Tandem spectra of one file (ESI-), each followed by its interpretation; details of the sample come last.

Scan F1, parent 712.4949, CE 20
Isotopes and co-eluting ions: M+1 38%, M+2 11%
277.2155 → 100, 255.2330 → 71 C16H31O2-, 278.2196 → 25, 712.5005 → 20 C39H71NO8P- (precursor)
256.2434 → 7, 140.0131 → 6, 279.2310 → 4, 452.2886 → 3
203.1814 → 2, 233.2266 → 2
Result: phosphatidylethanolamine; PE 16:0_18:3; C39H72NO8P; [M-H]-. Eluted at 4.0 min.

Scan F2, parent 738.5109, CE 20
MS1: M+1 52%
279.2328 → 100 C18H31O2-, 280.2340 → 22, 281.2422 → 15, 277.2197 → 15
738.5085 → 15 C41H73NO8P- (precursor), 255.2301 → 7, 476.2816 → 3, 282.2646 → 3
282.2413 → 2
Result: Likely formula C41H74NO8P ([M-H]-, ion C41H73NO8P-). Eluted at 4.0 min.

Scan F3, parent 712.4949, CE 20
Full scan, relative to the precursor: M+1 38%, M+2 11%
277.2180 → 100 C18H29O2-, 255.2357 → 37, 712.4981 → 28 C39H71NO8P- (precursor), 196.0371 → 8 C5H11NO5P-
256.2368 → 6, 278.2178 → 6, 281.2644 → 6, 278.2336 → 5 C14H32NO4-
277.2442 → 4, 452.2724 → 4, 279.2339 → 4, 277.8213 → 3
279.9144 → 3, 453.2808 → 2
Result: Likely formula C39H72NO8P ([M-H]-, ion C39H71NO8P-). Class: Glycerophospholipids. Eluted at 4.0 min.

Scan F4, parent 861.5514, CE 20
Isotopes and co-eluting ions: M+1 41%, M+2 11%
861.5552 → 100 C45H82O13P- (precursor), 283.2633 → 17 C18H35O2-, 279.2339 → 15 C18H31O2-, 241.0166 → 12
419.2610 → 8 C28H35O3-, 297.0341 → 5, 223.0056 → 5, 241.0052 → 5
280.2347 → 4, 581.3053 → 4, 259.0229 → 3 C6H12O9P-, 803.4598 → 2
152.9926 → 2, 582.3289 → 2, 284.2644 → 2, 285.2819 → 1 C18H37O2-
315.0498 → 1, 242.0051 → 1, 583.2618 → 1, 420.2518 → 1
560.2177 → 1, 595.2813 → 1
Result: Likely formula C45H83O13P ([M-H]-, ion C45H82O13P-). Class: Glycerophospholipids. Eluted at 4.1 min.

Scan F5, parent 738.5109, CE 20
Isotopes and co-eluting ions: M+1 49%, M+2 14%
281.2498 → 100 C18H33O2-, 279.2340 → 98 C18H31O2-, 277.2170 → 80 C18H29O2-, 738.5070 → 45 C41H73NO8P- (precursor)
280.2344 → 34, 282.2469 → 23, 278.2198 → 11, 196.0357 → 5
283.2549 → 3, 255.2271 → 3, 476.2912 → 3
Result: C41H74NO8P, seen as [M-H]-: PE 36:4. Compound class: phosphatidylethanolamine. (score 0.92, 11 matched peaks). Eluted at 4.1 min.

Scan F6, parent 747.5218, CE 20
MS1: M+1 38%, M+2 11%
255.2340 → 100 C16H31O2-, 281.2502 → 60 C18H33O2-, 747.5228 → 57 C40H76O10P- (precursor), 256.2355 → 17
282.2558 → 9, 152.9963 → 5 C3H6O5P-, 282.2784 → 3, 513.4386 → 2
509.3019 → 2
Result: Level 3: PG 16:0_18:1 | C40H77O10P | [M-H]-. Eluted at 4.1 min.

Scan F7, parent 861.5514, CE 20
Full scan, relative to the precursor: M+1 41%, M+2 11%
861.5460 → 100 C45H82O13P- (precursor), 279.2315 → 17 C18H31O2-, 283.2650 → 16 C18H35O2-, 241.0116 → 13 C6H10O8P-
419.2578 → 9, 284.2673 → 6, 581.3220 → 5, 152.9961 → 3 C3H6O5P-
222.9924 → 2, 280.2371 → 2, 297.0309 → 2 C16H10O4P-, 731.3552 → 1
279.2879 → 1, 241.0375 → 1, 599.3159 → 1, 419.3762 → 1 C24H51O5-
420.7124 → 1, 515.6843 → 1, 134.9887 → 1, 401.1319 → 1
577.2866 → 1, 579.3083 → 1
Result: phosphatidylinositol; PI 18:0_18:2; C45H83O13P; [M-H]-. Eluted at 4.1 min.

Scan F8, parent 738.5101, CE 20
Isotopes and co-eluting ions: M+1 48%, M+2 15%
281.2504 → 100 C18H33O2-, 279.2339 → 91 C18H31O2-, 277.2186 → 53 C18H29O2-, 738.5134 → 37 C41H73NO8P- (precursor)
282.2598 → 16, 280.2400 → 9, 278.2237 → 8, 140.0010 → 8
196.0329 → 6, 140.0149 → 6, 282.2402 → 6, 277.3236 → 3
Result: Level 3: C41H74NO8P | [M-H]- | PE 36:4 or isomer. Compound class: phosphatidylethanolamine. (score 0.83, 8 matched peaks). Eluted at 4.1 min.

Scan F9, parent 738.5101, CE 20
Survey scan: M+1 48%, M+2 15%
281.2472 → 100 C18H33O2-, 277.2184 → 72 C18H29O2-, 279.2340 → 48 C18H31O2-, 738.5052 → 38 C41H73NO8P- (precursor)
282.2473 → 20, 278.2195 → 14, 280.2449 → 13, 140.0092 → 7
255.2339 → 6 C16H31O2-, 474.2647 → 4 C23H41NO7P-, 196.0464 → 2
Result: Likely formula C41H74NO8P ([M-H]-, ion C41H73NO8P-). Class: Glycerophospholipids. Eluted at 4.1 min.

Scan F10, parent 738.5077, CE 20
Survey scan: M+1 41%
281.2478 → 100 C18H33O2-, 277.2187 → 64 C18H29O2-, 279.2320 → 62 C18H31O2-, 282.2542 → 34
140.0105 → 10, 278.2271 → 9, 283.2599 → 9, 280.2372 → 9
278.2023 → 4, 255.2336 → 4, 479.2881 → 4, 459.2789 → 3
280.2538 → 3, 256.2409 → 2, 196.0263 → 2, 474.2693 → 2
233.2441 → 2
Result: PE 36:4, C41H74NO8P, [M-H]-; phosphatidylethanolamine by its class-specific fragments. Eluted at 4.1 min.

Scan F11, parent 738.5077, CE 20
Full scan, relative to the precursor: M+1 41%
281.2512 → 100, 277.2159 → 66 C18H29O2-, 279.2328 → 54 C18H31O2-, 282.2521 → 25
278.2220 → 23, 255.2333 → 13 C16H31O2-, 280.2292 → 12 C17H30NO2-, 281.3254 → 8
196.0365 → 6, 140.0182 → 2, 278.1723 → 2
Result: phosphatidylethanolamine; PE 36:4; C41H74NO8P; [M-H]-. Eluted at 4.1 min.

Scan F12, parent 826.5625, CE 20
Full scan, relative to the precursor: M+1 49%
281.2421 → 100, 766.5367 → 100 C43H77NO8P- (loss of C2H4O2), 277.2178 → 57 C18H29O2-, 279.2371 → 48
767.5431 → 48, 766.5826 → 47, 768.5565 → 32 C43H79NO8P- (loss of C2H2O2), 280.2446 → 21
819.5131 → 13, 502.3071 → 9, 280.2218 → 7, 256.8991 → 7
282.2509 → 7, 769.5903 → 6, 768.4861 → 6, 393.3119 → 6
437.0159 → 6, 173.8190 → 6, 766.6658 → 5, 107.9260 → 5
224.0728 → 5 C14H10NO2-, 232.9696 → 4
Result: Level 3: C44H80NO8P | [M+HCOO]- | PC 36:4 or isomer. Compound class: phosphatidylcholine. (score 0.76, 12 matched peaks). Eluted at 4.1 min.

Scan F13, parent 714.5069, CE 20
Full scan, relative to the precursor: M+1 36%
279.2331 → 100 C18H31O2-, 255.2331 → 32 C16H31O2-, 714.5096 → 20 C39H73NO8P- (precursor), 280.2369 → 16
140.0162 → 4, 452.2757 → 4, 281.2351 → 4
Result: Likely formula C39H74NO8P ([M-H]-, ion C39H73NO8P-). Eluted at 4.2 min.

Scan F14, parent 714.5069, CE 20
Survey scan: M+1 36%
279.2329 → 100 C18H31O2-, 255.2344 → 54 C16H31O2-, 280.2364 → 29, 714.5093 → 24 C39H73NO8P- (precursor)
256.2350 → 7, 281.2516 → 5, 140.0120 → 4 C2H7NO4P-, 452.2815 → 3
452.2355 → 2
Result: PE 16:0_18:2, C39H74NO8P, [M-H]-; phosphatidylethanolamine by its class-specific fragments. Eluted at 4.2 min.

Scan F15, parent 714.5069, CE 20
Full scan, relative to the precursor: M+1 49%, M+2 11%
279.2324 → 100 C18H31O2-, 255.2344 → 38 C16H31O2-, 714.5080 → 22 C39H73NO8P- (precursor), 280.2360 → 20
256.2380 → 8, 452.2778 → 3, 281.2451 → 2
Result: Likely formula C39H74NO8P ([M-H]-, ion C39H73NO8P-). Class: Glycerophospholipids. Eluted at 4.2 min.

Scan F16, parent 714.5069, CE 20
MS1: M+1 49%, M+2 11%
279.2342 → 100 C18H31O2-, 255.2318 → 34 C16H31O2-, 280.2368 → 21, 714.5095 → 19 C39H73NO8P- (precursor)
256.2339 → 6, 452.2787 → 4
Result: phosphatidylethanolamine; PE 16:0_18:2; C39H74NO8P; [M-H]-. Eluted at 4.2 min.

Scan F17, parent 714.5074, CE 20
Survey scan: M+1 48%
279.2324 → 100 C18H31O2-, 255.2330 → 35 C16H31O2-, 714.5164 → 28 C39H73NO8P- (precursor), 280.2371 → 21
256.2369 → 8, 452.2831 → 2, 140.0146 → 2
Result: Likely formula C39H74NO8P ([M-H]-, ion C39H73NO8P-). Class: Glycerophospholipids. Eluted at 4.2 min.

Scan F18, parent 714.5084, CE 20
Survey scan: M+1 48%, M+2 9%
279.2333 → 100 C18H31O2-, 255.2325 → 35 C16H31O2-, 714.5090 → 27 C39H73NO8P- (precursor), 280.2365 → 22
452.2806 → 6 C21H43NO7P-, 256.2345 → 5, 476.2730 → 3, 281.2466 → 2
Result: Likely formula C39H74NO8P ([M-H]-, ion C39H73NO8P-). Class: Glycerophospholipids. Eluted at 4.2 min.

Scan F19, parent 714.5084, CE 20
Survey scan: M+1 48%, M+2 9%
279.2325 → 100 C18H31O2-, 255.2321 → 38 C16H31O2-, 714.5058 → 27 C39H73NO8P- (precursor), 280.2361 → 24
256.2391 → 7, 452.2993 → 3, 196.0367 → 3, 281.2412 → 3
140.0103 → 2
Result: [M-H]- of PE 16:0_18:2, C39H74NO8P (rule-based lipid annotation). Eluted at 4.2 min.

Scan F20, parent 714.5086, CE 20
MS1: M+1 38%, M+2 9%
279.2322 → 100 C18H31O2-, 255.2328 → 42 C16H31O2-, 714.5139 → 25 C39H73NO8P- (precursor), 280.2355 → 22
452.2787 → 7 C21H43NO7P-, 256.2398 → 7, 281.2396 → 3, 140.0124 → 3
Result: phosphatidylethanolamine; PE 16:0_18:2; C39H74NO8P; [M-H]-. Eluted at 4.2 min.

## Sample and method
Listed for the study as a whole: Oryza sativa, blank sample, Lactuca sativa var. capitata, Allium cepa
Acquired on: Waters Xevo G2 Q-Tof
Sample metadata: tissue: fruit storage parenchyma(fruit flesh); organism: Citrullus lanatus subsp. Vulgaris
Dataset: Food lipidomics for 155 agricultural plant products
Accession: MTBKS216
